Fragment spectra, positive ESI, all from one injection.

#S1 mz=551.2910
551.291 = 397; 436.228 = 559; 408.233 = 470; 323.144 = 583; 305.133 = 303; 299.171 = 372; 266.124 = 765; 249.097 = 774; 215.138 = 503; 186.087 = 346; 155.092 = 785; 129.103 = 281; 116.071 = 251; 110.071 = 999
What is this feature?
C24H39N8O7+; most likely C24H38N8O7 as [M+H]+. No structure assigned. Likely class: Polypeptides. Estimated probability 0.94. RT = 134 s.
Possible structures for C24H38N8O7 [M+H]+ (probability): CCC(C)C(NC(=O)CNC(=O)C(CCC(N)=O)NC(=O)C(N)Cc1cnc[nH]1)C(=O)N1CCCC1C(=O)O (in silico) 0.07; CC(C)CC(NC(=O)CNC(=O)C(CCC(N)=O)NC(=O)C(N)Cc1cnc[nH]1)C(=O)N1CCCC1C(=O)O (in silico) 0.05; other 0.88
Annotated peaks: 110.071 = C5H8N3+; 116.071 = C5H10NO2+; 129.103 = C6H13N2O+; 155.092 = C6H11N4O+; 186.087 = C7H12N3O3+; 551.291 = precursor

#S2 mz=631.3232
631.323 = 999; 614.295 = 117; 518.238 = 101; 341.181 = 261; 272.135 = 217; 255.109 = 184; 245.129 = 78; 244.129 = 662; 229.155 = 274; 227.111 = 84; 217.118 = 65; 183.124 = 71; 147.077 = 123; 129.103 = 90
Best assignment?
C26H47N8O8S+; most likely C26H46N8O8S as [M+H]+. No structure assigned. Estimated probability 0.92. RT = 171 s.
Annotated peaks: 129.103 = C6H13N2O+; 147.077 = C5H11N2O3+; 183.124 = C8H15N4O+; 614.295 = C26H44N7O8S+ (NH3 lost); 631.323 = precursor

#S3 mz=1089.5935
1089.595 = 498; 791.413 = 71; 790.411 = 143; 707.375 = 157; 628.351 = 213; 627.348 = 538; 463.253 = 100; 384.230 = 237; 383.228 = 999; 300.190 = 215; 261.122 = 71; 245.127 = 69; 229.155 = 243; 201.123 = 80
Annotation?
C55H81N10O13+; most likely C55H80N10O13 as [M+H]+. No structure assigned. Estimated probability 0.91. RT = 260 s.
Possible structures for C55H80N10O13 [M+H]+ (probability): CCC(C)C(NC(=O)C1CCCN1C(=O)CNC(=O)C1CCCN1C(=O)C(Cc1ccccc1)NC(=O)C1CCCN1C(=O)C(Cc1ccc(O)cc1)NC(=O)C(NC(=O)C(CC(C)C)NC(=O)C(N)CO)C(C)C)C(=O)O 0.50; other 0.50

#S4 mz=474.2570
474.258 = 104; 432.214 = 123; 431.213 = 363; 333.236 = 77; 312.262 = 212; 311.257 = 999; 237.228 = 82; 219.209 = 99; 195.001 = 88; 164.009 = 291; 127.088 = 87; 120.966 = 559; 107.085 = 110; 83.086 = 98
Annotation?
C21H42NNaO7P+; most likely C21H42NO7P as [M+Na]+. No structure assigned. Estimated probability 0.93. RT = 360 s.
Annotated peaks: 83.086 = C6H11+; 107.085 = C8H11+; 431.213 = C19H37NaO7P+ (C2H5N lost); 474.258 = precursor

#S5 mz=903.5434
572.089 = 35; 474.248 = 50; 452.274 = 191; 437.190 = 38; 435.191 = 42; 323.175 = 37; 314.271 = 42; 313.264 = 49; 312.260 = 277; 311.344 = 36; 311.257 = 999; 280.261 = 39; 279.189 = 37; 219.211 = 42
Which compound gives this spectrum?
Ion formula C42H85N2O14P2+; adduct and structure open. Likely class: Glycerophospholipids. Estimated probability 0.97. RT = 360 s.
Annotated peaks: 219.211 = C16H27+; 311.257 = C19H35O3+; 314.271 = C18H36NO3+

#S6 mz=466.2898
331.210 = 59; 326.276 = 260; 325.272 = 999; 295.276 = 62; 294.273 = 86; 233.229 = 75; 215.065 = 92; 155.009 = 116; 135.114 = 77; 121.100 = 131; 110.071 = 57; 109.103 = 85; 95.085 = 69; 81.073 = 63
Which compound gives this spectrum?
Ion formula C22H45NO7P+; adduct and structure open. Likely class: Glycerophospholipids. Estimated probability 0.97. RT = 374 s.
Annotated peaks: 95.085 = C7H11+; 121.100 = C9H13+; 155.009 = C3H8O5P+; 325.272 = C20H37O3+ (C2H8NO4P lost)

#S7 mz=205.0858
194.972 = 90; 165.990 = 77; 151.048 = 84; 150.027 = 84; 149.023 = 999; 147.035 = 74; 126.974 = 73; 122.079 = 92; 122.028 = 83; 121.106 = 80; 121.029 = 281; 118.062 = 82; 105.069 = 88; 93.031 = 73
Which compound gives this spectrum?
Ion formula C12H13O3+; adduct and structure open. Estimated probability 0.94. RT = 427 s.
Annotated peaks: 105.069 = C8H9+ (C4H4O3 lost); 121.029 = C7H5O2+ (C5H8O lost); 149.023 = C8H5O3+ (C4H8 lost)

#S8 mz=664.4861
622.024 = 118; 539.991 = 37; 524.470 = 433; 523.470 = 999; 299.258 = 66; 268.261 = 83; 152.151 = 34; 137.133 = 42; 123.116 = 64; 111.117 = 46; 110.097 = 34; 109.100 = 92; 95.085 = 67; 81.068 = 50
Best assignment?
Lipid PE 30:0 (C35H70NO8P, [M+H]+); chains and positions are not fixed. Estimated probability 0.95. RT = 550 s.
Annotated peaks: 95.085 = C7H11+; 109.100 = C8H13+; 111.117 = C8H15+; 123.116 = C9H15+; 137.133 = C10H17+; 268.261 = C17H34NO+; 299.258 = C18H35O3+; 523.470 = C33H63O4+ (C2H8NO4P lost)

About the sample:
Source given for the study: environmental samples
Acquired on: maXis
Preparation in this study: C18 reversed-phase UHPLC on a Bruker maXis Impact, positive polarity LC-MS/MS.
Material: bacterial isolate
Setting: cave
Data set: Cave Bacteria Metabolic Profiling
